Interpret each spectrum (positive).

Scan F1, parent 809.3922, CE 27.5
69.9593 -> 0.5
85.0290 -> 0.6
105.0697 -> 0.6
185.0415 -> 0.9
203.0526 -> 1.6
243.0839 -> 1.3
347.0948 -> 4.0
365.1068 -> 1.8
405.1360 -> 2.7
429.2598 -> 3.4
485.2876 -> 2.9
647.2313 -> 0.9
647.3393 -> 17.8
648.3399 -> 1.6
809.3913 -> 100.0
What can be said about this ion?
Fragment formulas: 647.3393 C33H52NaO11+, 485.2876 C27H42NaO6+, 347.0948 C12H20NaO10+. Ion C39H62NaO16+, likely [M+Na]+ of C39H62O16; structure open. (p = 0.92).

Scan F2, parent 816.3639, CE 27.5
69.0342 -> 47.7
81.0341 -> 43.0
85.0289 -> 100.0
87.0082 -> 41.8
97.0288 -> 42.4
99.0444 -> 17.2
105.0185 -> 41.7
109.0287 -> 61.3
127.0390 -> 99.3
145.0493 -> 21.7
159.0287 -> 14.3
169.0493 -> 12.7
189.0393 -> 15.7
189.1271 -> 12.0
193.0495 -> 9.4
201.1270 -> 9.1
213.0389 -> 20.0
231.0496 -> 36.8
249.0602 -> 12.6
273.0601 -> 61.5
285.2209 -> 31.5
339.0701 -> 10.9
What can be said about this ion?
Ion C38H58NO18+, likely [M+NH4]+ of C38H54O18; structure open. (p = 0.92).

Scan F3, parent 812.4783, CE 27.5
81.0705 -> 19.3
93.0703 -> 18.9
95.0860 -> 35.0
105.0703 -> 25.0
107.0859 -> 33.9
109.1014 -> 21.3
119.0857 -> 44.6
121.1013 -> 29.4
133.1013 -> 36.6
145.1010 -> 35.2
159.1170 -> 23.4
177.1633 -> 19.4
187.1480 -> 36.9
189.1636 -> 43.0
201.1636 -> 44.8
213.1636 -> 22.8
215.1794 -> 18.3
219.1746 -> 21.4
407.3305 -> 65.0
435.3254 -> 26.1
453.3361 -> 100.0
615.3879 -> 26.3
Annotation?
Fragments: 453.3361 C30H45O3+, 407.3305 C29H43O+, 201.1636 C15H21+, 119.0857 C9H11+. Ion C42H70NO14+, likely [M+NH4]+ of C42H66O14; structure open. Likely class: Prenol lipids. (p = 0.99).

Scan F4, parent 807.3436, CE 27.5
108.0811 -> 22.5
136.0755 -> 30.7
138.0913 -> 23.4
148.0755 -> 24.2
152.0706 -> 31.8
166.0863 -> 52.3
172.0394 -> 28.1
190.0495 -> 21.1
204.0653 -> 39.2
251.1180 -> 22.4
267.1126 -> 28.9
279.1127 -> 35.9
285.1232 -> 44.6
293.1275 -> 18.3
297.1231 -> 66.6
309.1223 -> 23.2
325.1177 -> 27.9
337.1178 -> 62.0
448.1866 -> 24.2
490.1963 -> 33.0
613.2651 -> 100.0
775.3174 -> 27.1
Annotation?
Ion C41H51N4O13+, likely [M+H]+ of C41H50N4O13; structure open. Likely class: Tetrapyrroles and derivatives. (p = 0.98).
Ranked candidates for C41H50N4O13 [M+H]+: C=CC1=C(C)C(Cc2[nH]c(C3c4[nH]c(Cc5[nH]c(C=O)c(C)c5CCOC5OC(CO)C(O)C(O)C5O)c(C)c4C(=O)C3C(=O)OC)c(CCC(=O)O)c2C)NC1=O, p=0.47; something else, p=0.53

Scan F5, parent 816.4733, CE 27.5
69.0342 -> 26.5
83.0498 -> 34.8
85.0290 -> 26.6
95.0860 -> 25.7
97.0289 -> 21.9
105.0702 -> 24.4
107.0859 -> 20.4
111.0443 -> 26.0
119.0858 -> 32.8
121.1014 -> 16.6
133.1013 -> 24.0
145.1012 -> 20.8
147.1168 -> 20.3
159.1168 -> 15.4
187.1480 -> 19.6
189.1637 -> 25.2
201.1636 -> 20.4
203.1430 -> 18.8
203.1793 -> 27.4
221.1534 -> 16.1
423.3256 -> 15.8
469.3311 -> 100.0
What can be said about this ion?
Fragment formulas: 469.3311 C30H45O4+, 119.0858 C9H11+, 83.0498 C5H7O+. Ion C41H70NO15+, likely [M+NH4]+ of C41H66O15; structure open. (p = 0.97).

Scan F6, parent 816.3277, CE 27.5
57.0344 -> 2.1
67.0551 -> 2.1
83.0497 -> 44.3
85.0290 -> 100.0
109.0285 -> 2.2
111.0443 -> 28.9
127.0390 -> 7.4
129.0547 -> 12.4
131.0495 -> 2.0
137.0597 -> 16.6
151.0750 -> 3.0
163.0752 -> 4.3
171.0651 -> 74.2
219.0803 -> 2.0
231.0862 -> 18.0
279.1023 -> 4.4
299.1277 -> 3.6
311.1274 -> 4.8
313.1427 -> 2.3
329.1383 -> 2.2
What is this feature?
Fragments: 171.0651 C8H11O4+, 85.0290 C4H5O2+. Ion C37H54NO19+, likely [M+NH4]+ of C37H50O19; structure open. (p = 0.96).

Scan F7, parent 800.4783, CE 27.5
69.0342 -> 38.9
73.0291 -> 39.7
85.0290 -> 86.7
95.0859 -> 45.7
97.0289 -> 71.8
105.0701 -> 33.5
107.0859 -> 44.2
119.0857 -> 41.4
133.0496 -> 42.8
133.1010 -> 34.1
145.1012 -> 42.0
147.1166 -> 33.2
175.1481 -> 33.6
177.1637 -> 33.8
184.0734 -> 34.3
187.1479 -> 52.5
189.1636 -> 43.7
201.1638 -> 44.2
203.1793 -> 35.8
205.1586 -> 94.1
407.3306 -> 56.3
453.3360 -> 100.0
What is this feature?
Fragment formulas: 453.3360 C30H45O3+, 205.1586 C14H21O+, 97.0289 C5H5O2+, 85.0290 C4H5O2+. Precursor ion composition C41H70NO14+; no structure assigned.

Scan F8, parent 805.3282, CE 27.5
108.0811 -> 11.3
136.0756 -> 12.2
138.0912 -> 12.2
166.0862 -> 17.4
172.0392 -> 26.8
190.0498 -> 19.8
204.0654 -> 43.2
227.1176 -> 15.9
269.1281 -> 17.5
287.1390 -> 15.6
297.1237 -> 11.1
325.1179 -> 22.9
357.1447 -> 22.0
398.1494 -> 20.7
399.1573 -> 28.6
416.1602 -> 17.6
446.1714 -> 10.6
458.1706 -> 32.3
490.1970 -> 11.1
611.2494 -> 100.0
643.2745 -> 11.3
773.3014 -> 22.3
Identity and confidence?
Losses: CH4O (methanol) to 773.3014. Formula C41H48N4O13, ion [M+H]+. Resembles Ep-PxB-5 (C=CC1=C(C)C(=Cc2[nH]c(C3c4[nH]c(Cc5[nH]c(C=O)c(C)c5CCOC5OC(CO)C(O)C(O)C5O)c(C)c4C(=O)C3C(=O)OC)c(CCC(=O)O)c2C)NC1=O) but not peak for peak; possibly an isomer.

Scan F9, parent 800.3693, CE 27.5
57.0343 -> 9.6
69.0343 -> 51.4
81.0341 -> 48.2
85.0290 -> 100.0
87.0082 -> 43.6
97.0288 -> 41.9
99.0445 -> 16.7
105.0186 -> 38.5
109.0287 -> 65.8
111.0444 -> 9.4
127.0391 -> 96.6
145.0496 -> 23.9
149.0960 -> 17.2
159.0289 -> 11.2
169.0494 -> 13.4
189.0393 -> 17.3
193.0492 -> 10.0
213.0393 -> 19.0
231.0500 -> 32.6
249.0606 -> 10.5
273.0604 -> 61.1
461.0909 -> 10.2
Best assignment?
Fragments: 273.0604 C11H13O8+, 127.0391 C6H7O3+, 109.0287 C6H5O2+, 85.0290 C4H5O2+. Ion C38H58NO17+, likely [M+NH4]+ of C38H54O17; structure open. (p = 0.90).
Ranked candidates for C38H54O17 [M+NH4]+: CC(C)c1cc2c(cc1OC1OC(COC(=O)CC(=O)O)C(O)C(O)C1OC1OC(COC(=O)CC(=O)O)C(O)C(O)C1O)C1(C)CCCC(C)(C)C1CC2 (in silico), p=0.19; something else, p=0.81

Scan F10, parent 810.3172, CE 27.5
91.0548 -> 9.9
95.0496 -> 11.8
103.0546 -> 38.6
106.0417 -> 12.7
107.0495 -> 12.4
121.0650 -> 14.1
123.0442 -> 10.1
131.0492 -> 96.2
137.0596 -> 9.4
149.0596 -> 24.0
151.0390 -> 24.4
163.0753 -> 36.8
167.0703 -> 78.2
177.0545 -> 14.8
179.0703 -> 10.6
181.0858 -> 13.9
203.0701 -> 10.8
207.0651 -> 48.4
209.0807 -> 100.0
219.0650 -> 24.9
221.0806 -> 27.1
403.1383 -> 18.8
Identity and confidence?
Assigned ions: 209.0807 C11H13O4+, 131.0492 C9H7O+. Ion C38H52NO18+, likely [M+NH4]+ of C38H48O18; structure open. (p = 0.95).

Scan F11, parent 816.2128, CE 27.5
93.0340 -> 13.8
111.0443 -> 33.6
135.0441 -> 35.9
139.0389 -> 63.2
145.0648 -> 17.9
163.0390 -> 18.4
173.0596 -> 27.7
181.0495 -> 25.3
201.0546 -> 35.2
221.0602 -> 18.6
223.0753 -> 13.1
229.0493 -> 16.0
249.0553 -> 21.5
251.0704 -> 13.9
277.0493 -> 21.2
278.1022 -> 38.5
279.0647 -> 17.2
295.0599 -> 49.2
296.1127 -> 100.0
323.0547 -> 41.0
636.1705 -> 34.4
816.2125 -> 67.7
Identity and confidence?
Peaks explained: 296.1127 C14H18NO6+, 139.0389 C7H7O3+. Ion C41H38NO17+, likely [M+H]+ of C41H37NO17; structure open. (p = 0.93).

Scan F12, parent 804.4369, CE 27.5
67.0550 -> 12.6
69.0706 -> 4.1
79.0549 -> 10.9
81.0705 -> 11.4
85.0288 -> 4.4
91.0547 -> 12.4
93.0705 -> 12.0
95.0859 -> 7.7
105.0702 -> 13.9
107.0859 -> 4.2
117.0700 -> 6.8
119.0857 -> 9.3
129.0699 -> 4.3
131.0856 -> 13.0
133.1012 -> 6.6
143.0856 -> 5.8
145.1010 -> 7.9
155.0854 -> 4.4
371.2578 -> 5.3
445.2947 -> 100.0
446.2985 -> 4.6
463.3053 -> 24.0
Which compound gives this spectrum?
Assigned ions: 463.3053 C27H43O6+, 445.2947 C27H41O5+, 105.0702 C8H9+. Ion C39H66NO16+, likely [M+NH4]+ of C39H62O16; structure open. (p = 0.96).

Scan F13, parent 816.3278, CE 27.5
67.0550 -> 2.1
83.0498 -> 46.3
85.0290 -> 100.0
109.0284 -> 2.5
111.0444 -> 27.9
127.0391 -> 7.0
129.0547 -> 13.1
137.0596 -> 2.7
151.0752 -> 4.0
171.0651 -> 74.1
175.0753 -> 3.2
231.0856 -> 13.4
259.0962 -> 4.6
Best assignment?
Fragment formulas: 231.0856 C10H15O6+, 171.0651 C8H11O4+, 129.0547 C6H9O3+, 111.0444 C6H7O2+, 85.0290 C4H5O2+, 83.0498 C5H7O+. Ion C37H54NO19+, likely [M+NH4]+ of C37H50O19; structure open. (p = 0.96).

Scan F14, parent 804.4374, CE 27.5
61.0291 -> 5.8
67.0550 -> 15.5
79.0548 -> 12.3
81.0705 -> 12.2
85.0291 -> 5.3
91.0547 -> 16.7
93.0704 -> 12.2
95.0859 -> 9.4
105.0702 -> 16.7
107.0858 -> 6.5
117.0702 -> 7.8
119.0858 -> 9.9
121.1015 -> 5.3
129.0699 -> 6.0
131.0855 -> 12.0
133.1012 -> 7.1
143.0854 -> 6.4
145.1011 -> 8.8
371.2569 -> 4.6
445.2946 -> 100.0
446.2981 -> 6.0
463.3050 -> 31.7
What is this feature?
Main product ions: 463.3050 C27H43O6+, 445.2946 C27H41O5+, 105.0702 C8H9+, 91.0547 C7H7+. Ion C39H66NO16+, likely [M+NH4]+ of C39H62O16; structure open. (p = 0.96).

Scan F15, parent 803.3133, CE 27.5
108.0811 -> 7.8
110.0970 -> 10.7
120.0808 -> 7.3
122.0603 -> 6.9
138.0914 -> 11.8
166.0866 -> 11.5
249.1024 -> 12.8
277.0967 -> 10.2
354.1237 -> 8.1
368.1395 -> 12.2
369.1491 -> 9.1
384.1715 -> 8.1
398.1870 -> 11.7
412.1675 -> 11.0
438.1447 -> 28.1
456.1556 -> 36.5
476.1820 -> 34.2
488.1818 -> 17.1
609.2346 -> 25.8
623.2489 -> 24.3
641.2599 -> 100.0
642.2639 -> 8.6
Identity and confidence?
Fragment formulas: 488.1818 C27H26N3O6+, 476.1820 C26H26N3O6+, 456.1556 C26H22N3O5+, 438.1447 C26H20N3O4+, 368.1395 C23H18N3O2+, 249.1024 C16H13N2O+. Ion C41H47N4O13+, likely [M+H]+ of C41H46N4O13; structure open. (p = 0.99).

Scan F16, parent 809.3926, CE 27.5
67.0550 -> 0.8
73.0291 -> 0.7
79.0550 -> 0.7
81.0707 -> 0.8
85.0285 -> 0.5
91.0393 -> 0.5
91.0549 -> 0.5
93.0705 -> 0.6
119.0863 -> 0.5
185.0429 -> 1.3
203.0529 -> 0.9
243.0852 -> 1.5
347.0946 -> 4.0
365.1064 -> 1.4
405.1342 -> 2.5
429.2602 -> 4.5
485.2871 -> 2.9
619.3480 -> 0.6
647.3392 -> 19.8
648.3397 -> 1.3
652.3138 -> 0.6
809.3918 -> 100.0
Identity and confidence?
Peaks explained: 647.3392 C33H52NaO11+, 347.0946 C12H20NaO10+. Ion C39H62NaO16+, likely [M+Na]+ of C39H62O16; structure open. (p = 0.93).

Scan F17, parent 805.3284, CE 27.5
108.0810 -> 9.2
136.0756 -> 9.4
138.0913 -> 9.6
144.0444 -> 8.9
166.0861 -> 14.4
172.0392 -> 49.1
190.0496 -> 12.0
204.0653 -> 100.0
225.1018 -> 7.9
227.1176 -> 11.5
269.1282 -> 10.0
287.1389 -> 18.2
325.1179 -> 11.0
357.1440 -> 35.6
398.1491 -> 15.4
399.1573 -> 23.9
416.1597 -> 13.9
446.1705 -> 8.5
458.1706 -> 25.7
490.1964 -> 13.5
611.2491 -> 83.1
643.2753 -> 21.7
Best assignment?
[M+H]+ of C41H48N4O13. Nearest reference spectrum Ep-PxB-5, C=CC1=C(C)C(=Cc2[nH]c(C3c4[nH]c(Cc5[nH]c(C=O)c(C)c5CCOC5OC(CO)C(O)C(O)C5O)c(C)c4C(=O)C3C(=O)OC)c(CCC(=O)O)c2C)NC1=O; the fit is partial, so an isomer is as likely.

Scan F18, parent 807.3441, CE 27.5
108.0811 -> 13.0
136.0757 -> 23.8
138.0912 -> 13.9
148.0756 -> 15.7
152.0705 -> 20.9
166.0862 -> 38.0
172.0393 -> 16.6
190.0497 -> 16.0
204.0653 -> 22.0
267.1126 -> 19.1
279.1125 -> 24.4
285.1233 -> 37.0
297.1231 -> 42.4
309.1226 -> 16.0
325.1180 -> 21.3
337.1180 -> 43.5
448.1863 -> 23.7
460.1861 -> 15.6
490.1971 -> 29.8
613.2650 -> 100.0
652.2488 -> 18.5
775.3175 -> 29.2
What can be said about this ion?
Fragment formulas: 337.1180 C19H17N2O4+, 297.1231 C17H17N2O3+, 285.1233 C16H17N2O3+, 166.0862 C9H12NO2+. Ion C41H51N4O13+, likely [M+H]+ of C41H50N4O13; structure open. (p = 0.98).
Ranked candidates for C41H50N4O13 [M+H]+: C=CC1=C(C)C(Cc2[nH]c(C3c4[nH]c(Cc5[nH]c(C=O)c(C)c5CCOC5OC(CO)C(O)C(O)C5O)c(C)c4C(=O)C3C(=O)OC)c(CCC(=O)O)c2C)NC1=O, p=0.47; something else, p=0.53

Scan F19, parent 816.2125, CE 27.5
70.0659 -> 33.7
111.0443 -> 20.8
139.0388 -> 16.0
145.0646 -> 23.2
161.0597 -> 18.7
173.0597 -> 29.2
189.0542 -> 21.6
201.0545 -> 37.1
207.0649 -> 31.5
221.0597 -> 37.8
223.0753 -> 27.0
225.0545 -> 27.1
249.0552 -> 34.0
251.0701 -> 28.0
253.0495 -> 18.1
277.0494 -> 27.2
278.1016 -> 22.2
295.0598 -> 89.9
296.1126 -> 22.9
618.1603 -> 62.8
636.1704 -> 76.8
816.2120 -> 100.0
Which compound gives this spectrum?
Ion C41H38NO17+, likely [M+H]+ of C41H37NO17; structure open. (p = 0.93).

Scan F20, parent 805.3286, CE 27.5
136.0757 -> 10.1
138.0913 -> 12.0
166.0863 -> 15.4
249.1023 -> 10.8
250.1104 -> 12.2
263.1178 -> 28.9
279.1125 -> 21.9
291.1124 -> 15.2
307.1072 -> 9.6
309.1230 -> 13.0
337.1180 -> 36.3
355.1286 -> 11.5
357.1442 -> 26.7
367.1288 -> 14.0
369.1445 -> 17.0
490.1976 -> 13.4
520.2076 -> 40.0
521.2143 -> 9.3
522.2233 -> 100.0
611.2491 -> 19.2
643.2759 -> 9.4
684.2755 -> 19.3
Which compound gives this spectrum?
Assigned ions: 522.2233 C28H32N3O7+, 520.2076 C28H30N3O7+, 337.1180 C19H17N2O4+. Ion C41H49N4O13+, likely [M+H]+ of C41H48N4O13; structure open. (p = 0.94).
